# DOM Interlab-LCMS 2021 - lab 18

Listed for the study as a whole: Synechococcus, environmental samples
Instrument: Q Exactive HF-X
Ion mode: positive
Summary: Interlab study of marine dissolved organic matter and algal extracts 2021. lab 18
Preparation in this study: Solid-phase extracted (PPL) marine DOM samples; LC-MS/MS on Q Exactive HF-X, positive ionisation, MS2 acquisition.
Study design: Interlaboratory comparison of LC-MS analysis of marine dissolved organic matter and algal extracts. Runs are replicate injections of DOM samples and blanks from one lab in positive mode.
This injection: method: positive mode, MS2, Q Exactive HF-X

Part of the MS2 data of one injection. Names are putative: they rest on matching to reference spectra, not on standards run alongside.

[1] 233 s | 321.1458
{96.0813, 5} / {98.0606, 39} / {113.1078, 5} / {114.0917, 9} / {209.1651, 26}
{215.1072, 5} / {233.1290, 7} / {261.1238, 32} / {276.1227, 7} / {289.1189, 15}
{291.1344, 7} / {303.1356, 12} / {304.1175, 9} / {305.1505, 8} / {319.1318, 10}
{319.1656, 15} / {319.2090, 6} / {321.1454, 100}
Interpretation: Composition C16H21N2O5+; not identified further.
Peaks: m/z 96.0813 C6H10N+; m/z 98.0606 C5H8NO+; m/z 113.1078 C6H13N2+; m/z 114.0917 C6H12NO+; m/z 215.1072 C14H15O2+; m/z 233.1290 C13H17N2O2+; m/z 261.1238 C14H17N2O3+; m/z 276.1227 C15H18NO4+; m/z 289.1189 C15H17N2O4+; m/z 291.1344 C15H19N2O4+; m/z 303.1356 C16H19N2O4+; m/z 304.1175 C16H18NO5+; m/z 321.1454 C16H21N2O5+ (precursor)

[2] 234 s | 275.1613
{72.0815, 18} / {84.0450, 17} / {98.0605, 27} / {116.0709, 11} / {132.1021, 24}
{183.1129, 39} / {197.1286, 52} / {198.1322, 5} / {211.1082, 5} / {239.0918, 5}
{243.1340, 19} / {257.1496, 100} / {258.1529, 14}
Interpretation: Ion C12H23N2O5+, likely [M+H]+ of C12H22N2O5; structure open. Class: Carboxylic acids and derivatives.
Peaks: m/z 72.0815 C4H10N+; m/z 84.0450 C4H6NO+; m/z 98.0605 C5H8NO+; m/z 116.0709 C5H10NO2+; m/z 132.1021 C6H14NO2+; m/z 183.1129 C9H15N2O2+; m/z 197.1286 C10H17N2O2+; m/z 211.1082 C10H15N2O3+; m/z 243.1340 C11H19N2O4+; m/z 257.1496 C12H21N2O4+

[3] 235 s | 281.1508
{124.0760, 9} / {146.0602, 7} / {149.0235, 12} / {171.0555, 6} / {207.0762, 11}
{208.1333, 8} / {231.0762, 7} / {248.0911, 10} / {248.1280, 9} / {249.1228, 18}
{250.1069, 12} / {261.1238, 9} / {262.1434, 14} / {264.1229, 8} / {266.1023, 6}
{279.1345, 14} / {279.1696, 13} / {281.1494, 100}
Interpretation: Composition C14H21N2O4+; not identified further.
Peaks: m/z 124.0760 C7H10NO+; m/z 146.0602 C9H8NO+; m/z 149.0235 C8H5O3+; m/z 207.0762 C10H11N2O3+; m/z 208.1333 C12H18NO2+; m/z 249.1228 C13H17N2O3+; m/z 250.1069 C13H16NO4+; m/z 264.1229 C14H18NO4+; m/z 281.1494 C14H21N2O4+ (precursor)

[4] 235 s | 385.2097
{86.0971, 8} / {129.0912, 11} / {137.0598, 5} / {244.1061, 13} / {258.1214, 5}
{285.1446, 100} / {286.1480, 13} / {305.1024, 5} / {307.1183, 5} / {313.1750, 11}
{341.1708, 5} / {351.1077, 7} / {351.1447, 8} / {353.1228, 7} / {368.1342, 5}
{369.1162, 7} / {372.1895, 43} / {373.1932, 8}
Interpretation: Not annotated.

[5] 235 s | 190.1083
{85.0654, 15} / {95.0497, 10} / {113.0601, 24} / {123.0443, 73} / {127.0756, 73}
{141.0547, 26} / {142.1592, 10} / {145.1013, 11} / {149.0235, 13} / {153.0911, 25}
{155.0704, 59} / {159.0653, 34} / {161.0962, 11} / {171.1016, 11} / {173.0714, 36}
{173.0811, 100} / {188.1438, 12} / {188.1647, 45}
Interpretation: Ion C8H16NO4+, likely [M+NH4]+ of C8H12O4; structure open.
Chance of each structure for C8H12O4 [M+NH4]+: methyl 5,5-dimethyl-2-oxooxolane-3-carboxylate, COC(=O)C1CC(C)(C)OC1=O (12%); methyl (2R,3R)-2,3-dimethyl-5-oxooxolane-2-carboxylate, COC(=O)C1(C)OC(=O)CC1C (3%); none of these (85%)
Peaks: m/z 85.0654 C5H9O+; m/z 95.0497 C6H7O+; m/z 113.0601 C6H9O2+; m/z 123.0443 C7H7O2+; m/z 127.0756 C7H11O2+; m/z 141.0547 C7H9O3+; m/z 155.0704 C8H11O3+; m/z 159.0653 C7H11O4+; m/z 173.0811 C8H13O4+

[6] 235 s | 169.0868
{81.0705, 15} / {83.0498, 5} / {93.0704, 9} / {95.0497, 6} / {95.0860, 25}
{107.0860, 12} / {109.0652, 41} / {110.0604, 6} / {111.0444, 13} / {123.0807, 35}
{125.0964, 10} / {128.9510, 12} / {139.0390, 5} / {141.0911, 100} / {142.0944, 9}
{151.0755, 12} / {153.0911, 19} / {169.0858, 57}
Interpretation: Composition C9H13O3+; not identified further.
Peaks: m/z 81.0705 C6H9+; m/z 83.0498 C5H7O+; m/z 93.0704 C7H9+; m/z 95.0497 C6H7O+; m/z 95.0860 C7H11+; m/z 107.0860 C8H11+; m/z 109.0652 C7H9O+; m/z 111.0444 C6H7O2+; m/z 123.0807 C8H11O+; m/z 125.0964 C8H13O+; m/z 139.0390 C7H7O3+; m/z 141.0911 C8H13O2+; m/z 151.0755 C9H11O2+; m/z 169.0858 C9H13O3+ (precursor)

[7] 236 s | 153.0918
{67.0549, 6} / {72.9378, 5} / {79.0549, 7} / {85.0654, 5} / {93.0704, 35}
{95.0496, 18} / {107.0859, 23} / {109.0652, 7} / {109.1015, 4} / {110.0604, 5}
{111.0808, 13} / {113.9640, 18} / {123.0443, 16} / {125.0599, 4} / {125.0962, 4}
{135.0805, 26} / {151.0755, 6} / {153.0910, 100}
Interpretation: Composition C9H13O2+; not identified further.
Peaks: m/z 67.0549 C5H7+; m/z 79.0549 C6H7+; m/z 85.0654 C5H9O+; m/z 93.0704 C7H9+; m/z 95.0496 C6H7O+; m/z 107.0859 C8H11+; m/z 109.0652 C7H9O+; m/z 109.1015 C8H13+; m/z 111.0808 C7H11O+; m/z 123.0443 C7H7O2+; m/z 125.0599 C7H9O2+; m/z 125.0962 C8H13O+; m/z 135.0805 C9H11O+; m/z 153.0910 C9H13O2+ (precursor)

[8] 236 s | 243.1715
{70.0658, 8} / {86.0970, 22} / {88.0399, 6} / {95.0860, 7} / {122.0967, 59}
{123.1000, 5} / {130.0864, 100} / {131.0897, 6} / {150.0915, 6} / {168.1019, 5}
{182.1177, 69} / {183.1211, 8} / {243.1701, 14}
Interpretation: Ion C12H23N2O3+, likely [M+H]+ of C12H22N2O3; structure open. Class: Carboxylic acids and derivatives.
Chance of each structure for C12H22N2O3 [M+H]+: CCC(C)C(N)C(=O)N1CCCC1C(=O)OC (in silico) (13%); none of these (87%)
Peaks: m/z 70.0658 C4H8N+; m/z 86.0970 C5H12N+; m/z 88.0399 C3H6NO2+; m/z 95.0860 C7H11+; m/z 122.0967 C8H12N+; m/z 130.0864 C6H12NO2+; m/z 150.0915 C9H12NO+; m/z 168.1019 C9H14NO2+; m/z 182.1177 C10H16NO2+; m/z 243.1701 C12H23N2O3+ (precursor)

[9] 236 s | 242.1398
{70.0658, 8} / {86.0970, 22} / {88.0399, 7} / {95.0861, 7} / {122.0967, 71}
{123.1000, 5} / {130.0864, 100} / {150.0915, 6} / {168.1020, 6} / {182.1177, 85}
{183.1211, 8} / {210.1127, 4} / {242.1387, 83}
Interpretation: Composition C12H20NO4+; not identified further. Class: Carboxylic acids and derivatives.
Peaks: m/z 70.0658 C4H8N+; m/z 86.0970 C5H12N+; m/z 88.0399 C3H6NO2+; m/z 95.0861 C7H11+; m/z 122.0967 C8H12N+; m/z 130.0864 C6H12NO2+; m/z 150.0915 C9H12NO+; m/z 168.1020 C9H14NO2+; m/z 182.1177 C10H16NO2+; m/z 210.1127 C11H16NO3+; m/z 242.1387 C12H20NO4+ (precursor)

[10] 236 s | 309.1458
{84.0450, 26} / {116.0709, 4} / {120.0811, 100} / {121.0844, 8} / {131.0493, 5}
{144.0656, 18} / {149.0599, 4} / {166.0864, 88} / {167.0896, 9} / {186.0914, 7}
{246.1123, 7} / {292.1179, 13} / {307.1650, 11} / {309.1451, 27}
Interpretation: Composition C15H21N2O5+; not identified further. Class: Carboxylic acids and derivatives.
Peaks: m/z 84.0450 C4H6NO+; m/z 116.0709 C5H10NO2+; m/z 120.0811 C8H10N+; m/z 131.0493 C9H7O+; m/z 144.0656 C6H10NO3+; m/z 149.0599 C9H9O2+; m/z 166.0864 C9H12NO2+; m/z 186.0914 C12H12NO+; m/z 246.1123 C14H16NO3+; m/z 292.1179 C15H18NO5+; m/z 309.1451 C15H21N2O5+ (precursor)

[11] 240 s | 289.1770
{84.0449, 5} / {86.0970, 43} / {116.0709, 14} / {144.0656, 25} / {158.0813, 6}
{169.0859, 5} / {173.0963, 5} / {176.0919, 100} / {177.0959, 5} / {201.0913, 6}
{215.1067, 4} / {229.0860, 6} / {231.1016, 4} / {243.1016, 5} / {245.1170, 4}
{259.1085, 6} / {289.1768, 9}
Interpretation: Ion C13H25N2O5+, likely [M+H]+ of C13H24N2O5; structure open. Class: Carboxylic acids and derivatives.
Peaks: m/z 84.0449 C4H6NO+; m/z 86.0970 C5H12N+; m/z 116.0709 C5H10NO2+; m/z 144.0656 C6H10NO3+; m/z 158.0813 C7H12NO3+; m/z 169.0859 C9H13O3+; m/z 173.0963 C12H13O+; m/z 176.0919 C7H14NO4+; m/z 289.1768 C13H25N2O5+ (precursor)

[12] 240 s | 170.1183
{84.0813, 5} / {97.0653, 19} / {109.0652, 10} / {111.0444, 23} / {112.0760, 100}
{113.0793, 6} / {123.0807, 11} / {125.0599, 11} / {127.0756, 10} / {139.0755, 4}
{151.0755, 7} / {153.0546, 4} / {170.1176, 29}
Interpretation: Composition C9H16NO2+; not identified further.
Peaks: m/z 84.0813 C5H10N+; m/z 97.0653 C6H9O+; m/z 109.0652 C7H9O+; m/z 111.0444 C6H7O2+; m/z 112.0760 C6H10NO+; m/z 123.0807 C8H11O+; m/z 125.0599 C7H9O2+; m/z 127.0756 C7H11O2+; m/z 139.0755 C8H11O2+; m/z 170.1176 C9H16NO2+ (precursor)

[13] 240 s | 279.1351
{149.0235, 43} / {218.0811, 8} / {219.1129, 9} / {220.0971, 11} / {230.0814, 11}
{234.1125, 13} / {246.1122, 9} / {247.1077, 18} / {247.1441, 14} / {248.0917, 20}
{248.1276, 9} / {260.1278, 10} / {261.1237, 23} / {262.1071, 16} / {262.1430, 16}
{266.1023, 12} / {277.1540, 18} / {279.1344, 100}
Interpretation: Composition C14H19N2O4+; not identified further.
Peaks: m/z 149.0235 C8H5O3+; m/z 218.0811 C12H12NO3+; m/z 219.1129 C12H15N2O2+; m/z 220.0971 C12H14NO3+; m/z 230.0814 C13H12NO3+; m/z 234.1125 C13H16NO3+; m/z 247.1077 C13H15N2O3+; m/z 248.0917 C13H14NO4+; m/z 261.1237 C14H17N2O3+; m/z 262.1071 C14H16NO4+; m/z 279.1344 C14H19N2O4+ (precursor)

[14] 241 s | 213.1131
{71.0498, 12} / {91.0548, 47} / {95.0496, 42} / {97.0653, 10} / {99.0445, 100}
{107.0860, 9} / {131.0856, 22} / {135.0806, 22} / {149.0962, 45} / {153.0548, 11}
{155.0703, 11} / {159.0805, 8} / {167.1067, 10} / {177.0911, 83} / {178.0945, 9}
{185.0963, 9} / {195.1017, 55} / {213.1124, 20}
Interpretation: Composition C11H17O4+; not identified further.
Peaks: m/z 71.0498 C4H7O+; m/z 91.0548 C7H7+; m/z 95.0496 C6H7O+; m/z 97.0653 C6H9O+; m/z 99.0445 C5H7O2+; m/z 107.0860 C8H11+; m/z 131.0856 C10H11+; m/z 135.0806 C9H11O+; m/z 149.0962 C10H13O+; m/z 153.0548 C8H9O3+; m/z 155.0703 C8H11O3+; m/z 159.0805 C11H11O+; m/z 167.1067 C10H15O2+; m/z 177.0911 C11H13O2+; m/z 195.1017 C11H15O3+; m/z 213.1124 C11H17O4+ (precursor)

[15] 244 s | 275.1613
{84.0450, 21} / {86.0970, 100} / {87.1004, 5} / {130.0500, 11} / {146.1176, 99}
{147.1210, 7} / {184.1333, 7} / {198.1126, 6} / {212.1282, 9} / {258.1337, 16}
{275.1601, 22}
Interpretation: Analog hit: gamma-Glutamylleucine | CC(C)CC(NC(=O)CCC(N)C(=O)O)C(=O)O | [M+H]+ | delta +14.0157 | +CH2. Likely C12H22N2O5, observed as [M+H]+. Suggests one more CH2 (methylated form or homolog).
Peaks: m/z 84.0450 C4H6NO+; m/z 86.0970 C5H12N+; m/z 130.0500 C5H8NO3+; m/z 146.1176 C7H16NO2+; m/z 184.1333 C10H18NO2+; m/z 198.1126 C10H16NO3+; m/z 212.1282 C11H18NO3+; m/z 258.1337 C12H20NO5+; m/z 275.1601 C12H23N2O5+ (precursor)

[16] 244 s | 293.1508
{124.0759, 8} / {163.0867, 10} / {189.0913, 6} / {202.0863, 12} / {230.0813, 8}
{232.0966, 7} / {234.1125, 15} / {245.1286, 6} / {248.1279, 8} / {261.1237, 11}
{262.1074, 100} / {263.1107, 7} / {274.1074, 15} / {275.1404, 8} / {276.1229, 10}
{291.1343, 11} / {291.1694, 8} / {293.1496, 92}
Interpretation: Best ion formula, uncertain: C15H21N2O4+.
Peaks: m/z 124.0759 C7H10NO+; m/z 163.0867 C9H11N2O+; m/z 189.0913 C12H13O2+; m/z 202.0863 C12H12NO2+; m/z 230.0813 C13H12NO3+; m/z 232.0966 C13H14NO3+; m/z 234.1125 C13H16NO3+; m/z 245.1286 C14H17N2O2+; m/z 248.1279 C14H18NO3+; m/z 261.1237 C14H17N2O3+; m/z 262.1074 C14H16NO4+; m/z 275.1404 C15H19N2O3+; m/z 276.1229 C15H18NO4+; m/z 293.1496 C15H21N2O4+ (precursor)

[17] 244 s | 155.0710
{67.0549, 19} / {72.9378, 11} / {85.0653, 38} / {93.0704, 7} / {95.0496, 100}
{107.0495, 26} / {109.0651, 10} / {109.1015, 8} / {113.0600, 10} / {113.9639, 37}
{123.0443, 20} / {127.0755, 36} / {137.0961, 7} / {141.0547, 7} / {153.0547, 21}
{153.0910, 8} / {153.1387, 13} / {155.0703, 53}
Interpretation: Composition C8H11O3+; not identified further.
Peaks: m/z 67.0549 C5H7+; m/z 85.0653 C5H9O+; m/z 93.0704 C7H9+; m/z 95.0496 C6H7O+; m/z 107.0495 C7H7O+; m/z 109.0651 C7H9O+; m/z 113.0600 C6H9O2+; m/z 123.0443 C7H7O2+; m/z 127.0755 C7H11O2+; m/z 141.0547 C7H9O3+; m/z 155.0703 C8H11O3+ (precursor)

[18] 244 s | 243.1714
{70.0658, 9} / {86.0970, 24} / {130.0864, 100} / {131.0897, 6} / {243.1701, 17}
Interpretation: Ion C12H23N2O3+, likely [M+H]+ of C12H22N2O3; structure open. Class: Carboxylic acids and derivatives.
Peaks: m/z 70.0658 C4H8N+; m/z 86.0970 C5H12N+; m/z 130.0864 C6H12NO2+; m/z 243.1701 C12H23N2O3+ (precursor)

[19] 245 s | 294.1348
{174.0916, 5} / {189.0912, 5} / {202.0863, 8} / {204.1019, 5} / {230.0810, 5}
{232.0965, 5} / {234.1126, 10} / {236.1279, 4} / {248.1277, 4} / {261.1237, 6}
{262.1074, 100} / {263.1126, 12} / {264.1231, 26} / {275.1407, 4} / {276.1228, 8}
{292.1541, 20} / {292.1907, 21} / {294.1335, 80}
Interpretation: Composition C15H20NO5+; not identified further.
Peaks: m/z 174.0916 C11H12NO+; m/z 189.0912 C12H13O2+; m/z 202.0863 C12H12NO2+; m/z 204.1019 C12H14NO2+; m/z 230.0810 C13H12NO3+; m/z 232.0965 C13H14NO3+; m/z 234.1126 C13H16NO3+; m/z 236.1279 C13H18NO3+; m/z 248.1277 C14H18NO3+; m/z 262.1074 C14H16NO4+; m/z 264.1231 C14H18NO4+; m/z 276.1228 C15H18NO4+; m/z 294.1335 C15H20NO5+ (precursor)

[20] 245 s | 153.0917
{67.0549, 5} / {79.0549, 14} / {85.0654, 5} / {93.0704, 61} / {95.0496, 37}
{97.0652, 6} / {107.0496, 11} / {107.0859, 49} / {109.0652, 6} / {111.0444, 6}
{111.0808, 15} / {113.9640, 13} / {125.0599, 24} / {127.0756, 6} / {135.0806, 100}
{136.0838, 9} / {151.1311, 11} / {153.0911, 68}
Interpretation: Composition C9H13O2+; not identified further.
Peaks: m/z 67.0549 C5H7+; m/z 79.0549 C6H7+; m/z 85.0654 C5H9O+; m/z 93.0704 C7H9+; m/z 95.0496 C6H7O+; m/z 97.0652 C6H9O+; m/z 107.0496 C7H7O+; m/z 107.0859 C8H11+; m/z 109.0652 C7H9O+; m/z 111.0444 C6H7O2+; m/z 111.0808 C7H11O+; m/z 125.0599 C7H9O2+; m/z 127.0756 C7H11O2+; m/z 135.0806 C9H11O+; m/z 153.0911 C9H13O2+ (precursor)

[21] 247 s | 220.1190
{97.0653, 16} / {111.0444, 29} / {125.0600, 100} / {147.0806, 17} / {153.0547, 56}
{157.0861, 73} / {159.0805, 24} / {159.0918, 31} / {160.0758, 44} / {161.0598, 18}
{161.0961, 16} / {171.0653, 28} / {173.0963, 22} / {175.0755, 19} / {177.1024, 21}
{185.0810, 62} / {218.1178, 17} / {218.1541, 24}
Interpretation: Composition C9H18NO5+; not identified further.
Peaks: m/z 97.0653 C6H9O+; m/z 111.0444 C6H7O2+; m/z 125.0600 C7H9O2+; m/z 153.0547 C8H9O3+; m/z 157.0861 C8H13O3+; m/z 171.0653 C8H11O4+; m/z 185.0810 C9H13O4+

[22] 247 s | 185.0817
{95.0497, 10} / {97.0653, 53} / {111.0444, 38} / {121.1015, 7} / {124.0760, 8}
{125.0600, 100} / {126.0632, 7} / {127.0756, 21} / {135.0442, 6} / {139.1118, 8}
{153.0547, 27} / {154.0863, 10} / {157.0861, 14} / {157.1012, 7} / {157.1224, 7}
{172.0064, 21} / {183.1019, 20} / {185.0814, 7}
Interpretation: Composition C9H13O4+; not identified further.
Peaks: m/z 95.0497 C6H7O+; m/z 97.0653 C6H9O+; m/z 111.0444 C6H7O2+; m/z 125.0600 C7H9O2+; m/z 127.0756 C7H11O2+; m/z 135.0442 C8H7O2+; m/z 153.0547 C8H9O3+; m/z 157.0861 C8H13O3+; m/z 185.0814 C9H13O4+ (precursor)

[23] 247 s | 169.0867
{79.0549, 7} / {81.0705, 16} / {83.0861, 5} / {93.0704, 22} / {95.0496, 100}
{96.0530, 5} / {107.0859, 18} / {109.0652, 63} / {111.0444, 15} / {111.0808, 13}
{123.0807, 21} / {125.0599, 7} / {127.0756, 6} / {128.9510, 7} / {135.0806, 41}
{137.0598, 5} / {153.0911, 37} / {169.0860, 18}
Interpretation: Composition C9H13O3+; not identified further.
Peaks: m/z 79.0549 C6H7+; m/z 81.0705 C6H9+; m/z 83.0861 C6H11+; m/z 93.0704 C7H9+; m/z 95.0496 C6H7O+; m/z 107.0859 C8H11+; m/z 109.0652 C7H9O+; m/z 111.0444 C6H7O2+; m/z 111.0808 C7H11O+; m/z 123.0807 C8H11O+; m/z 125.0599 C7H9O2+; m/z 127.0756 C7H11O2+; m/z 137.0598 C8H9O2+; m/z 169.0860 C9H13O3+ (precursor)

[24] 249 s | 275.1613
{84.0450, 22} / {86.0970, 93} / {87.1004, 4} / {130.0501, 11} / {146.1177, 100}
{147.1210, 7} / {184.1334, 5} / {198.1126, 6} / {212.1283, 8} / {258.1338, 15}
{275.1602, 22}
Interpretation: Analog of gamma-Glutamylleucine (CC(C)CC(NC(=O)CCC(N)C(=O)O)C(=O)O); mass difference +14.0157, +CH2. Formula C12H22N2O5, [M+H]+. Reads as one more CH2 (methylated form or homolog). The scaffold is a hypothesis.
Peaks: m/z 84.0450 C4H6NO+; m/z 86.0970 C5H12N+; m/z 130.0501 C5H8NO3+; m/z 146.1177 C7H16NO2+; m/z 184.1334 C10H18NO2+; m/z 198.1126 C10H16NO3+; m/z 212.1283 C11H18NO3+; m/z 258.1338 C12H20NO5+; m/z 275.1602 C12H23N2O5+ (precursor)

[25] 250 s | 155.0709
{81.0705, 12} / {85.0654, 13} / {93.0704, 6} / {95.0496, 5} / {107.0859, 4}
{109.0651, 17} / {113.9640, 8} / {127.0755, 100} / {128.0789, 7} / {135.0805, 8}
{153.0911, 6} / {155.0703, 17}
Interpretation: Composition C8H11O3+; not identified further.
Peaks: m/z 81.0705 C6H9+; m/z 85.0654 C5H9O+; m/z 93.0704 C7H9+; m/z 95.0496 C6H7O+; m/z 109.0651 C7H9O+; m/z 127.0755 C7H11O2+; m/z 155.0703 C8H11O3+ (precursor)

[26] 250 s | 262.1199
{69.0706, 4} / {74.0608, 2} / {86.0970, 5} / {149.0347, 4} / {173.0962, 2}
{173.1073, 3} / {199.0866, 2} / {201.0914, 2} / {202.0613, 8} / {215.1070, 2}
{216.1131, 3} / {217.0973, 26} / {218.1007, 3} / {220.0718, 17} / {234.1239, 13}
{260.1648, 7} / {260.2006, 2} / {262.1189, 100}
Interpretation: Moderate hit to Imazapyr, CC(C)C1(C)N=C(c2ncccc2C(=O)O)NC1=O; C13H15N3O3 as [M+H]+. The formula is firmer than the structure.
Peaks: m/z 69.0706 C5H9+; m/z 86.0970 C5H12N+; m/z 149.0347 C7H5N2O2+; m/z 173.1073 C11H13N2+; m/z 199.0866 C12H11N2O+; m/z 202.0613 C10H8N3O2+; m/z 216.1131 C12H14N3O+; m/z 217.0973 C12H13N2O2+; m/z 220.0718 C10H10N3O3+; m/z 234.1239 C12H16N3O2+; m/z 262.1189 C13H16N3O3+ (precursor)

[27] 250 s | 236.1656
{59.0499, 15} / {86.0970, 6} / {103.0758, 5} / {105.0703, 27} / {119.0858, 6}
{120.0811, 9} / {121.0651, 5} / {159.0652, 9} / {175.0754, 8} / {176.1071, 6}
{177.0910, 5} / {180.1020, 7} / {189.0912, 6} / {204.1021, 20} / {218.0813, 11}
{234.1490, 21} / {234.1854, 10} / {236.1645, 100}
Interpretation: Composition C14H22NO2+; not identified further.
Peaks: m/z 59.0499 C3H7O+; m/z 86.0970 C5H12N+; m/z 103.0758 C5H11O2+; m/z 105.0703 C8H9+; m/z 119.0858 C9H11+; m/z 120.0811 C8H10N+; m/z 121.0651 C8H9O+; m/z 176.1071 C11H14NO+; m/z 177.0910 C11H13O2+; m/z 180.1020 C10H14NO2+; m/z 236.1645 C14H22NO2+ (precursor)

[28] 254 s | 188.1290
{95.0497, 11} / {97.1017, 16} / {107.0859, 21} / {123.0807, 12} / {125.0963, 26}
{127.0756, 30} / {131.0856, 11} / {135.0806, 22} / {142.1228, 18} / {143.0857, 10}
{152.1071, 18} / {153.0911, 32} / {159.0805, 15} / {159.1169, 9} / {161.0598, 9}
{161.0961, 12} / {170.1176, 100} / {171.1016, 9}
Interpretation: Ion C9H18NO3+, likely [M+H]+ of C9H17NO3; structure open. Class: Fatty Acyls.
Chance of each structure for C9H17NO3 [M+H]+: 9-amino-9-oxononanoic acid, NC(=O)CCCCCCCC(=O)O (37%); 8-amino-7-oxononanoic acid, CC(N)C(=O)CCCCCC(=O)O (7%); 8-amino-2-methyl-8-oxooctanoic acid, CC(CCCCCC(N)=O)C(=O)O (5%); none of these (51%)
Peaks: m/z 95.0497 C6H7O+; m/z 97.1017 C7H13+; m/z 107.0859 C8H11+; m/z 123.0807 C8H11O+; m/z 125.0963 C8H13O+; m/z 127.0756 C7H11O2+; m/z 135.0806 C9H11O+; m/z 142.1228 C8H16NO+; m/z 152.1071 C9H14NO+; m/z 153.0911 C9H13O2+; m/z 170.1176 C9H16NO2+; m/z 171.1016 C9H15O3+

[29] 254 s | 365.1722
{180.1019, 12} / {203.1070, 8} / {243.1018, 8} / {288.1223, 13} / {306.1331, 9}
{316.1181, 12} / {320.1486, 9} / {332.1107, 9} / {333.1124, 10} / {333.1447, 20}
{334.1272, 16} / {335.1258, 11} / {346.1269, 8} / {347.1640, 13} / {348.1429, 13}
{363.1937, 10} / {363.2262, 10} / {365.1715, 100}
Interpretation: Ion C18H25N2O6+, likely [M+NH4]+ of C18H21NO6; structure open.
Peaks: m/z 180.1019 C10H14NO2+; m/z 203.1070 C13H15O2+; m/z 243.1018 C15H15O3+; m/z 288.1223 C16H18NO4+; m/z 306.1331 C16H20NO5+; m/z 316.1181 C17H18NO5+; m/z 320.1486 C17H22NO5+; m/z 333.1447 C17H21N2O5+; m/z 335.1258 C16H19N2O6+; m/z 365.1715 C18H25N2O6+ (precursor)
